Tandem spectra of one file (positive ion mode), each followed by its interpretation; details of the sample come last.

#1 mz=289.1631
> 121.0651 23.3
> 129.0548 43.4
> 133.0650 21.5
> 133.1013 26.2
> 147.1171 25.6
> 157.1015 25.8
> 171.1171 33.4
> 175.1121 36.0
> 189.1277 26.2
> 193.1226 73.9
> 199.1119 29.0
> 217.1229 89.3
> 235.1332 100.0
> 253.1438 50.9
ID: Likely formula C14H24O6 ([M+H]+, ion C14H25O6+). RT = 2.4 min.
Peak formulas, by exact mass: 121.0651 C8H9O+ | 129.0548 C6H9O3+ | 133.0650 C9H9O+ | 133.1013 C10H13+ | 147.1171 C11H15+ | 157.1015 C12H13+ | 171.1171 C13H15+ | 175.1121 C12H15O+ | 189.1277 C13H17O+ | 193.1226 C12H17O2+ | 199.1119 C14H15O+ | 217.1229 C14H17O2+ | 235.1332 C14H19O3+ | 253.1438 C14H21O4+

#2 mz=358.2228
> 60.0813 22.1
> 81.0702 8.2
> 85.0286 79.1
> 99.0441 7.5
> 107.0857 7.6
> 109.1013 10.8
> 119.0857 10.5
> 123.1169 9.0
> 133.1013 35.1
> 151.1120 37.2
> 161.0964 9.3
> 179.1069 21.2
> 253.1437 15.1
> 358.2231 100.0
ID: Level 3: CAR 11:2;O2 | C18H31NO6 | [M+H]+. RT = 2.7 min.
Peak formulas, by exact mass: 60.0813 C3H10N+ | 81.0702 C6H9+ | 85.0286 C4H5O2+ | 99.0441 C5H7O2+ | 107.0857 C8H11+ | 109.1013 C8H13+ | 119.0857 C9H11+ | 123.1169 C9H15+ | 133.1013 C10H13+ | 151.1120 C10H15O+ | 161.0964 C11H13O+ | 179.1069 C11H15O2+ | 253.1437 C14H21O4+ | 358.2231 C18H32NO6+ (precursor)

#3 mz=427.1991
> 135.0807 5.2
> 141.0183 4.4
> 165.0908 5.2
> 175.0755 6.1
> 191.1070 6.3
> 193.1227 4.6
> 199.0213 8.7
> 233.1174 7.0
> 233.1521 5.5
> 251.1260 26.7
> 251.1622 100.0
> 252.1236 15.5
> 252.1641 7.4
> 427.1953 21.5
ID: No confident match or formula. RT = 2.4 min

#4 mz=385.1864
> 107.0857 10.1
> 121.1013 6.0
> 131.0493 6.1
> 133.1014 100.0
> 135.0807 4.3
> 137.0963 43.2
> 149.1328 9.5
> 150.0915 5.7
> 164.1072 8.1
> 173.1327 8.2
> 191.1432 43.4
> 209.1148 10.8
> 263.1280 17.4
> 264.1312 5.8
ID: Likely formula C19H28O8 ([M+H]+, ion C19H29O8+). Class: Fatty Acyls. RT = 2.6 min.
Peak formulas, by exact mass: 107.0857 C8H11+ | 121.1013 C9H13+ | 131.0493 C9H7O+ | 133.1014 C10H13+ | 135.0807 C9H11O+ | 137.0963 C9H13O+ | 149.1328 C11H17+ | 173.1327 C13H17+ | 191.1432 C13H19O+ | 263.1280 C15H19O4+
Possible structures for C19H28O8 [M+H]+ (probability): CC1=CC(=O)CC(C)(C)C1C=CC(C)OC1OC(C(=O)O)C(O)C(O)C1O (in silico) (13%) | not listed (87%)

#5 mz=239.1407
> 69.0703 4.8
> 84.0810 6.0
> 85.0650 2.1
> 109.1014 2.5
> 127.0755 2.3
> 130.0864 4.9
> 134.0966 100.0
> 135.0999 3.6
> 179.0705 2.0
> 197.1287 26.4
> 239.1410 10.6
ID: Likely formula C12H18N2O3 ([M+H]+, ion C12H19N2O3+). Class: Carboxylic acids and derivatives. RT = 2.5 min.
Peak formulas, by exact mass: 69.0703 C5H9+ | 84.0810 C5H10N+ | 130.0864 C6H12NO2+ | 134.0966 C9H12N+ | 197.1287 C10H17N2O2+ | 239.1410 C12H19N2O3+ (precursor)
Possible structures for C12H18N2O3 [M+H]+ (probability): CC(=O)NC(CCCCn1cccc1)C(=O)O (in silico) (20%) | not listed (80%)

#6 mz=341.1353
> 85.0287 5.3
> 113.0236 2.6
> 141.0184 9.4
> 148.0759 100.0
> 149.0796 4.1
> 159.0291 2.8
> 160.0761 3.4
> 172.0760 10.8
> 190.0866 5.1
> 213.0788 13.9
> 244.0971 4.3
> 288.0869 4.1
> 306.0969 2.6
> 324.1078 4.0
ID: Likely formula C15H17NO7 ([M+NH4]+, ion C15H21N2O7+). RT = 2.5 min.
Peak formulas, by exact mass: 85.0287 C4H5O2+ | 141.0184 C6H5O4+ | 148.0759 C9H10NO+ | 172.0760 C11H10NO+ | 190.0866 C11H12NO2+ | 213.0788 C13H11NO2+• | 244.0971 C14H14NO3+ | 288.0869 C15H14NO5+

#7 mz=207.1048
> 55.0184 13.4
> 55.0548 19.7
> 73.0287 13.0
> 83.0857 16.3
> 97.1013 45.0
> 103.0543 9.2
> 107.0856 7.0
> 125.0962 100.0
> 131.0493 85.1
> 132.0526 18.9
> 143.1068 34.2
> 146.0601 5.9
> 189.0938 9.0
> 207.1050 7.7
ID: Likely formula C9H18O3S ([M+H]+, ion C9H19O3S+). RT = 2.7 min.
Peak formulas, by exact mass: 55.0184 C3H3O+ | 55.0548 C4H7+ | 73.0287 C3H5O2+ | 83.0857 C6H11+ | 97.1013 C7H13+ | 103.0543 C8H7+ | 107.0856 C8H11+ | 125.0962 C8H13O+ | 143.1068 C8H15O2+ | 189.0938 C9H17O2S+ | 207.1050 C9H19O3S+ (precursor)
Possible structures for C9H18O3S [M+H]+ (probability): C[S+]([O-])CCCCCCCC(=O)O (in silico) (12%) | not listed (88%)

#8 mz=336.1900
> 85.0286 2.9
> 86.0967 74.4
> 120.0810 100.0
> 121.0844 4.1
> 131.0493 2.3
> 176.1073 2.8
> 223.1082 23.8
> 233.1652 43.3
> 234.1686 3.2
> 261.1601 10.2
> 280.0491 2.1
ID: Likely formula C17H25N3O4 ([M+H]+, ion C17H26N3O4+). Class: Polypeptides. RT = 2.6 min.
Peak formulas, by exact mass: 86.0967 C5H12N+ | 120.0810 C8H10N+ | 223.1082 C11H15N2O3+ | 233.1652 C14H21N2O+ | 261.1601 C15H21N2O2+
Possible structures for C17H25N3O4 [M+H]+ (probability): Ile-Phe-Gly, CCC(C)C(N)C(=O)NC(Cc1ccccc1)C(=O)NCC(=O)O (48%) | not listed (52%)

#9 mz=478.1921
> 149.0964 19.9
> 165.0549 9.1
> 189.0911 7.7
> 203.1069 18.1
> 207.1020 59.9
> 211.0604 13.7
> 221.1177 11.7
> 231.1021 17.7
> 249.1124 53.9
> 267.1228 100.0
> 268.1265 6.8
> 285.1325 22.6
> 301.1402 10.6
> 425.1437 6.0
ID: Likely formula C20H28O12 ([M+NH4]+, ion C20H32NO12+). RT = 2.6 min.
Peak formulas, by exact mass: 149.0964 C10H13O+ | 165.0549 C9H9O3+ | 189.0911 C12H13O2+ | 203.1069 C13H15O2+ | 207.1020 C12H15O3+ | 211.0604 C10H11O5+ | 221.1177 C13H17O3+ | 231.1021 C14H15O3+ | 249.1124 C14H17O4+ | 267.1228 C14H19O5+ | 285.1325 C14H21O6+ | 425.1437 C20H25O10+

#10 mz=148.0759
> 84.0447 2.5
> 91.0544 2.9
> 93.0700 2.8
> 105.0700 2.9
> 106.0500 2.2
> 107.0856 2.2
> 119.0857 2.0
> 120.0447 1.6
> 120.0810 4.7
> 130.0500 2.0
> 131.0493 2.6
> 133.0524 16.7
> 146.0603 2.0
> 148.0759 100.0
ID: Ion formula C9H10NO+; adduct and structure open. RT = 2.4 min.
Peak formulas, by exact mass: 84.0447 C4H6NO+ | 91.0544 C7H7+ | 93.0700 C7H9+ | 105.0700 C8H9+ | 120.0447 C7H6NO+ | 120.0810 C8H10N+ | 131.0493 C9H7O+ | 133.0524 C8H7NO+• | 148.0759 C9H10NO+ (precursor)

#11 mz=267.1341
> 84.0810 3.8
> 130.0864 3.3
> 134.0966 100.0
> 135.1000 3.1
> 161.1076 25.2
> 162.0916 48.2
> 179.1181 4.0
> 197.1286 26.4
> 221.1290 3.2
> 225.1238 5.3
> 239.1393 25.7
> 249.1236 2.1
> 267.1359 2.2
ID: Likely formula C13H18N2O4 ([M+H]+, ion C13H19N2O4+). Class: Carboxylic acids and derivatives. RT = 2.5 min.
Peak formulas, by exact mass: 134.0966 C9H12N+ | 161.1076 C10H13N2+ | 162.0916 C10H12NO+ | 179.1181 C10H15N2O+ | 197.1286 C10H17N2O2+ | 225.1238 C11H17N2O3+ | 239.1393 C12H19N2O3+ | 267.1359 C13H19N2O4+ (precursor)
Possible structures for C13H18N2O4 [M+H]+ (probability): CC(=O)NC(CCCCn1cccc1C=O)C(=O)O (in silico) (19%) | not listed (81%)

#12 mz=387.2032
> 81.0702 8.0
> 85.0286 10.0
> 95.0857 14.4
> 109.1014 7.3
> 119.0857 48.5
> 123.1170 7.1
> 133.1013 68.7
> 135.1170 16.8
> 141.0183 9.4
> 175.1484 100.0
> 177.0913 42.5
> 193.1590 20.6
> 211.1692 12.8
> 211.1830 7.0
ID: Ion formula C19H31O8+; adduct and structure open. Possibly formed in the source. RT = 2.4 min.
Peak formulas, by exact mass: 81.0702 C6H9+ | 85.0286 C4H5O2+ | 95.0857 C7H11+ | 109.1014 C8H13+ | 119.0857 C9H11+ | 123.1170 C9H15+ | 133.1013 C10H13+ | 135.1170 C10H15+ | 141.0183 C6H5O4+ | 175.1484 C13H19+ | 177.0913 C11H13O2+ | 193.1590 C13H21O+ | 211.1692 C13H23O2+

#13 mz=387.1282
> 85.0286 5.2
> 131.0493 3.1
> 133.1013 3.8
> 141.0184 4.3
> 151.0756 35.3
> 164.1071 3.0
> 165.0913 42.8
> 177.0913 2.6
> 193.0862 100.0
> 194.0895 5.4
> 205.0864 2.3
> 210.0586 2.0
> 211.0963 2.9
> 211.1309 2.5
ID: Likely formula C17H22O10 ([M+H]+, ion C17H23O10+). Class: Organooxygen compounds. RT = 2.6 min.
Peak formulas, by exact mass: 85.0286 C4H5O2+ | 141.0184 C6H5O4+ | 151.0756 C9H11O2+ | 165.0913 C10H13O2+ | 193.0862 C11H13O3+
Possible structures for C17H22O10 [M+H]+ (probability): COc1cc(CCC(=O)OC2OC(C(=O)O)C(O)C(O)C2O)cc(OC)c1 (in silico) (13%) | not listed (87%)

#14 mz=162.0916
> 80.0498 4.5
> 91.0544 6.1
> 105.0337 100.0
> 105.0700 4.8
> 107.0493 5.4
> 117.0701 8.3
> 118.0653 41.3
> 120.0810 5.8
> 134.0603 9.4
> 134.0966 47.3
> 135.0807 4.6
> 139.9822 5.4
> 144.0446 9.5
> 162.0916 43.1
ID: Ion formula C10H12NO+; adduct and structure open. RT = 2.5 min.
Peak formulas, by exact mass: 80.0498 C5H6N+ | 91.0544 C7H7+ | 105.0337 C7H5O+ | 105.0700 C8H9+ | 107.0493 C7H7O+ | 117.0701 C9H9+ | 118.0653 C8H8N+ | 120.0810 C8H10N+ | 134.0603 C8H8NO+ | 134.0966 C9H12N+ | 135.0807 C9H11O+ | 162.0916 C10H12NO+ (precursor)

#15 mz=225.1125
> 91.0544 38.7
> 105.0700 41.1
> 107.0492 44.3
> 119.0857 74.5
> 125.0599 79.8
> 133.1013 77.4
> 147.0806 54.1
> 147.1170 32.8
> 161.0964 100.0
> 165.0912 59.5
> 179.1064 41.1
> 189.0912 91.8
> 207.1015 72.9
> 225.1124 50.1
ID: Ion formula C12H17O4+; adduct and structure open. RT = 2.7 min.
Peak formulas, by exact mass: 91.0544 C7H7+ | 105.0700 C8H9+ | 107.0492 C7H7O+ | 119.0857 C9H11+ | 125.0599 C7H9O2+ | 133.1013 C10H13+ | 147.0806 C10H11O+ | 147.1170 C11H15+ | 161.0964 C11H13O+ | 165.0912 C10H13O2+ | 179.1064 C11H15O2+ | 189.0912 C12H13O2+ | 207.1015 C12H15O3+ | 225.1124 C12H17O4+ (precursor)

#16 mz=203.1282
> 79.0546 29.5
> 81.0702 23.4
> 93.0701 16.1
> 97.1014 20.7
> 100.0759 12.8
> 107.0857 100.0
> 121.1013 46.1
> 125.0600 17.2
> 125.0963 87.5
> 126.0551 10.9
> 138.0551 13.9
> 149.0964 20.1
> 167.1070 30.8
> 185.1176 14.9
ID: Likely formula C10H18O4 ([M+H]+, ion C10H19O4+). RT = 2.5 min.
Peak formulas, by exact mass: 79.0546 C6H7+ | 81.0702 C6H9+ | 93.0701 C7H9+ | 97.1014 C7H13+ | 107.0857 C8H11+ | 121.1013 C9H13+ | 125.0600 C7H9O2+ | 125.0963 C8H13O+ | 149.0964 C10H13O+ | 167.1070 C10H15O2+ | 185.1176 C10H17O3+

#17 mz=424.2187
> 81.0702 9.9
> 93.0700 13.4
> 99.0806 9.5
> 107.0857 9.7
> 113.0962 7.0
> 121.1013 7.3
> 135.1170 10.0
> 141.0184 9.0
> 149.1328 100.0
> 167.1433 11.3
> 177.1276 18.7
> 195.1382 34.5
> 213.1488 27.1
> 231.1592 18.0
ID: Likely formula C18H30O10 ([M+NH4]+, ion C18H34NO10+). RT = 2.7 min.
Peak formulas, by exact mass: 81.0702 C6H9+ | 93.0700 C7H9+ | 99.0806 C6H11O+ | 107.0857 C8H11+ | 113.0962 C7H13O+ | 121.1013 C9H13+ | 135.1170 C10H15+ | 141.0184 C6H5O4+ | 149.1328 C11H17+ | 167.1433 C11H19O+ | 177.1276 C12H17O+ | 195.1382 C12H19O2+ | 213.1488 C12H21O3+ | 231.1592 C12H23O4+

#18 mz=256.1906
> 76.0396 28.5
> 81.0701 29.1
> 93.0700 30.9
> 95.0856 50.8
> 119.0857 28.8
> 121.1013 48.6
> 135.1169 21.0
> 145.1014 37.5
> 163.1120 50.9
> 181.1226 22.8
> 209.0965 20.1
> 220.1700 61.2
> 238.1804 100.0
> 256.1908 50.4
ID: Ion formula C14H26NO3+; adduct and structure open. RT = 2.7 min.
Peak formulas, by exact mass: 76.0396 C2H6NO2+ | 81.0701 C6H9+ | 93.0700 C7H9+ | 95.0856 C7H11+ | 119.0857 C9H11+ | 121.1013 C9H13+ | 135.1169 C10H15+ | 145.1014 C11H13+ | 163.1120 C11H15O+ | 181.1226 C11H17O2+ | 220.1700 C14H22NO+ | 238.1804 C14H24NO2+ | 256.1908 C14H26NO3+ (precursor)

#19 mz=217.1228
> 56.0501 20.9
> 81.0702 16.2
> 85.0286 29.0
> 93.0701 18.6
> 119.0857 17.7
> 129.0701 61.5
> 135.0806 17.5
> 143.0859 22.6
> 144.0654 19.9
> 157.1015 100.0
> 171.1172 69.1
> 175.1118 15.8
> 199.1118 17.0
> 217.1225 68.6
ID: Ion formula C14H17O2+; adduct and structure open. RT = 2.6 min.
Peak formulas, by exact mass: 81.0702 C6H9+ | 85.0286 C4H5O2+ | 93.0701 C7H9+ | 119.0857 C9H11+ | 129.0701 C10H9+ | 135.0806 C9H11O+ | 143.0859 C11H11+ | 157.1015 C12H13+ | 171.1172 C13H15+ | 175.1118 C12H15O+ | 199.1118 C14H15O+ | 217.1225 C14H17O2+ (precursor)

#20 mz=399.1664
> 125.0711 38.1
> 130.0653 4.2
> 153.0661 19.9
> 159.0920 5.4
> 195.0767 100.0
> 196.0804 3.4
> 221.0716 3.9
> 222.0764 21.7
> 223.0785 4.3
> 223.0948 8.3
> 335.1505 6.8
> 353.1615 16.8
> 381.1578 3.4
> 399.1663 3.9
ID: Likely formula C20H22N4O5 ([M+H]+, ion C20H23N4O5+). Class: Carboxylic acids and derivatives. RT = 2.5 min.
Peak formulas, by exact mass: 125.0711 C6H9N2O+ | 130.0653 C9H8N+ | 153.0661 C7H9N2O2+ | 159.0920 C10H11N2+ | 195.0767 C9H11N2O3+ | 222.0764 C11H12NO4+ | 335.1505 C19H19N4O2+ | 353.1615 C19H21N4O3+ | 399.1663 C20H23N4O5+ (precursor)
Possible structures for C20H22N4O5 [M+H]+ (probability): O=C(CC1NC(=O)C2CCCN2C1=O)NC(Cc1c[nH]c2ccccc12)C(=O)O (in silico) (21%) | not listed (79%)

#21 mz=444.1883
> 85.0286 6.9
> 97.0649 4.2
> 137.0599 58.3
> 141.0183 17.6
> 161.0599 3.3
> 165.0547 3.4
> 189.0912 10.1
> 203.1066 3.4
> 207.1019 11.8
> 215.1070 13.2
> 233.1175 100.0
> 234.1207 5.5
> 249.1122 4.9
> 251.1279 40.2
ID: Likely formula C20H26O10 ([M+NH4]+, ion C20H30NO10+). Class: Organooxygen compounds. RT = 2.7 min.
Peak formulas, by exact mass: 85.0286 C4H5O2+ | 97.0649 C6H9O+ | 137.0599 C8H9O2+ | 141.0183 C6H5O4+ | 189.0912 C12H13O2+ | 207.1019 C12H15O3+ | 215.1070 C14H15O2+ | 233.1175 C14H17O3+ | 249.1122 C14H17O4+ | 251.1279 C14H19O4+
Possible structures for C20H26O10 [M+NH4]+ (probability): delta-CEHC glucuronide, Cc1cc(OC2OC(C(=O)O)C(O)C(O)C2O)cc2c1OC(C)(CCC(=O)O)CC2 (14%) | not listed (86%)

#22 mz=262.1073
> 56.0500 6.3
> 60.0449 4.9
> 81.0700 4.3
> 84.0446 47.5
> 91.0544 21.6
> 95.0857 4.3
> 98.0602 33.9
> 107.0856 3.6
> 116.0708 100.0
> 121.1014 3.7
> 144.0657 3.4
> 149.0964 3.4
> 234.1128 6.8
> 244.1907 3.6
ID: Likely formula C14H15NO4 ([M+H]+, ion C14H16NO4+). RT = 2.5 min.
Peak formulas, by exact mass: 56.0500 C3H6N+ | 60.0449 C2H6NO+ | 81.0700 C6H9+ | 84.0446 C4H6NO+ | 91.0544 C7H7+ | 95.0857 C7H11+ | 98.0602 C5H8NO+ | 116.0708 C5H10NO2+ | 234.1128 C13H16NO3+
Possible structures for C14H17NO5 [M+H-H2O]+ (probability): 2-[(2-phenylacetyl)amino]hexanedioic acid, O=C(O)CCCC(NC(=O)Cc1ccccc1)C(=O)O (9%) | 5-methoxy-5-oxo-2-[(2-phenylacetyl)amino]pentanoic acid, COC(=O)CCC(NC(=O)Cc1ccccc1)C(=O)O (3%) | not listed (88%)

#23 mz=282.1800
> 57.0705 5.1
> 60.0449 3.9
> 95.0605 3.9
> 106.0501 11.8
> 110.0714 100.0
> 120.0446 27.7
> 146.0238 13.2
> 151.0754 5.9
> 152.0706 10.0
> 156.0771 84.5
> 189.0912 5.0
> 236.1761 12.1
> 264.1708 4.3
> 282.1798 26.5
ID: Level 3: C14H23N3O3 | [M+H]+ | CCCCCCCC(=O)NC(Cc1c[nH]cn1)C(=O)O or isomer. RT = 2.7 min.
Peak formulas, by exact mass: 57.0705 C4H9+ | 95.0605 C5H7N2+ | 110.0714 C5H8N3+ | 156.0771 C6H10N3O2+ | 189.0912 C12H13O2+ | 236.1761 C13H22N3O+ | 264.1708 C14H22N3O2+ | 282.1798 C14H24N3O3+ (precursor)

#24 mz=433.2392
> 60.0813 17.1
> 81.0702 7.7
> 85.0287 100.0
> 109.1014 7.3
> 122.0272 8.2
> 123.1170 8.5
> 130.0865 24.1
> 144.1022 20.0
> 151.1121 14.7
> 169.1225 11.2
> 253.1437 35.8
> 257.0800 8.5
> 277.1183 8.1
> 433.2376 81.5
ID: Likely formula C20H36N2O6S ([M+H]+, ion C20H37N2O6S+). RT = 2.5 min.
Peak formulas, by exact mass: 60.0813 C3H10N+ | 81.0702 C6H9+ | 85.0287 C4H5O2+ | 109.1014 C8H13+ | 122.0272 C3H8NO2S+ | 123.1170 C9H15+ | 130.0865 C6H12NO2+ | 144.1022 C7H14NO2+ | 151.1121 C10H15O+ | 169.1225 C10H17O2+ | 253.1437 C14H21O4+ | 257.0800 C7H17N2O6S+ | 433.2376 C20H37N2O6S+ (precursor)
Possible structures for C20H36N2O6S [M+H]+ (probability): CCCCCC=CC(CC(=O)OC(CC(=O)[O-])C[N+](C)(C)C)SCC(N)C(=O)O (in silico) (14%) | CCCCCC=CC(CC(=O)OC(CCC(=O)[O-])[N+](C)(C)C)SCC(N)C(=O)O (in silico) (3%) | not listed (83%)

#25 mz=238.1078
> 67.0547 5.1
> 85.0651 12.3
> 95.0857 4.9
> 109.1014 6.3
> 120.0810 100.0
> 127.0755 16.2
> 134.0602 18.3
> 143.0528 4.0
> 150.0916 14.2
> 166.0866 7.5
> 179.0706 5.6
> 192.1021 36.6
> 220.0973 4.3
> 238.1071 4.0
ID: Likely formula C12H15NO4 ([M+H]+, ion C12H16NO4+). Class: Carboxylic acids and derivatives. RT = 2.4 min.
Peak formulas, by exact mass: 67.0547 C5H7+ | 85.0651 C5H9O+ | 95.0857 C7H11+ | 109.1014 C8H13+ | 120.0810 C8H10N+ | 127.0755 C7H11O2+ | 134.0602 C8H8NO+ | 150.0916 C9H12NO+ | 166.0866 C9H12NO2+ | 179.0706 C10H11O3+ | 192.1021 C11H14NO2+ | 220.0973 C12H14NO3+ | 238.1071 C12H16NO4+ (precursor)
Possible structures for C12H15NO4 [M+H]+ (probability): N-lactoyl-phenylalanine, CC(O)C(=O)NC(Cc1ccccc1)C(=O)O (21%) | not listed (79%)

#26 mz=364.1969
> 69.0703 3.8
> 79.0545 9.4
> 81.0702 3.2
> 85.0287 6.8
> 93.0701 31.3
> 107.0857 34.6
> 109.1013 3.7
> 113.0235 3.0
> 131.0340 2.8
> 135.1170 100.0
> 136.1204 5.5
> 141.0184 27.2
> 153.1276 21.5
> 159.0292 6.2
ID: Level 3: related to the [M+NH4]+ ion of 2-(hydroxymethyl)-6-[4-(hydroxymethyl)-1-propan-2-ylcyclohex-3-en-1-yl]oxyoxane-3,4,5-triol, CC(C)C1(OC2OC(CO)C(O)C(O)C2O)CC=C(CO)CC1, with +O -H2 (+13.9793 Da). Likely C16H26O8, observed as [M+NH4]+. Likely change: CH2 oxidized to a carbonyl. The scaffold is a hypothesis. RT = 2.7 min.
Peak formulas, by exact mass: 79.0545 C6H7+ | 81.0702 C6H9+ | 85.0287 C4H5O2+ | 93.0701 C7H9+ | 107.0857 C8H11+ | 109.1013 C8H13+ | 135.1170 C10H15+ | 141.0184 C6H5O4+ | 153.1276 C10H17O+ | 159.0292 C6H7O5+

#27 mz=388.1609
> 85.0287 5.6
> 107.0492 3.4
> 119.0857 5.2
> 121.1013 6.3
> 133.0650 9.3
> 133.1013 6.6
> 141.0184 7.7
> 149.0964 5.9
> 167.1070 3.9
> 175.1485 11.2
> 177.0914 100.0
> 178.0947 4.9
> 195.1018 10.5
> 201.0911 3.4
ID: Likely formula C17H22O9 ([M+NH4]+, ion C17H26NO9+). RT = 2.5 min.
Peak formulas, by exact mass: 85.0287 C4H5O2+ | 119.0857 C9H11+ | 121.1013 C9H13+ | 133.0650 C9H9O+ | 133.1013 C10H13+ | 141.0184 C6H5O4+ | 149.0964 C10H13O+ | 175.1485 C13H19+ | 177.0914 C11H13O2+ | 195.1018 C11H15O3+

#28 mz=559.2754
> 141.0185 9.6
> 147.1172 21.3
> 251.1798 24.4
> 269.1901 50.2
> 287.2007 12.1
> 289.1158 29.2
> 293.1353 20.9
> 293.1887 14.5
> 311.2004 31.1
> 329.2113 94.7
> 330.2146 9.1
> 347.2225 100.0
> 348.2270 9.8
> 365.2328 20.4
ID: Likely formula C27H42O12 ([M+H]+, ion C27H43O12+). Class: Steroids and steroid derivatives. RT = 2.5 min.
Peak formulas, by exact mass: 141.0185 C6H5O4+ | 147.1172 C11H15+ | 251.1798 C19H23+ | 269.1901 C19H25O+ | 287.2007 C19H27O2+ | 329.2113 C21H29O3+ | 347.2225 C21H31O4+ | 365.2328 C21H33O5+

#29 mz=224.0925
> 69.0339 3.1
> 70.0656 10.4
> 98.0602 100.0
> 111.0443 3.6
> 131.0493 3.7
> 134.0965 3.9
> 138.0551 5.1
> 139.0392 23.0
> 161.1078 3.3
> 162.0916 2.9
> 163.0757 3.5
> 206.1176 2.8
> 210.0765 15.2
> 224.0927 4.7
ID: Likely formula C11H13NO4 ([M+H]+, ion C11H14NO4+). RT = 2.5 min.
Peak formulas, by exact mass: 70.0656 C4H8N+ | 98.0602 C5H8NO+ | 138.0551 C7H8NO2+ | 139.0392 C7H7O3+ | 210.0765 C10H12NO4+ | 224.0927 C11H14NO4+ (precursor)
Possible structures for C11H13NO4 [M+H]+ (probability): COC(=O)c1ccc(CN2CCCC2=O)o1 (in silico) (19%) | not listed (81%)

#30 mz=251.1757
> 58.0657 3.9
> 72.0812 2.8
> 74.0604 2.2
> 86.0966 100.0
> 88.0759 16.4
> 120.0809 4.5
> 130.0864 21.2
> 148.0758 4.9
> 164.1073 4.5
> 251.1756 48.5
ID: Level 2: Lidocaine-N-Oxide | C14H22N2O2 | [M+H]+ | C(=O)(C[N+]([O-])(CC)CC)Nc1c(C)cccc1C. Belongs to Organic acids and derivatives > Carboxylic acids and derivatives. RT = 2.4 min.
Peak formulas, by exact mass: 58.0657 C3H8N+ | 72.0812 C4H10N+ | 74.0604 C3H8NO+ | 86.0966 C5H12N+ | 88.0759 C4H10NO+ | 120.0809 C8H10N+ | 130.0864 C6H12NO2+ | 148.0758 C9H10NO+ | 164.1073 C10H14NO+ | 251.1756 C14H23N2O2+ (precursor)

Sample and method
Sample origin: Homo sapiens
Mass spectrometer: Q Exactive
Study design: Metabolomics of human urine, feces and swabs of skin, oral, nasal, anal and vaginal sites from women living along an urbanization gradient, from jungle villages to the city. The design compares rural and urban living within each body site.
Method: C18 positive ESI, Q Exactive
Clinical group: healthy
Material: urine
Extract: methanol
Title: Amerindians UrbanizationGradient
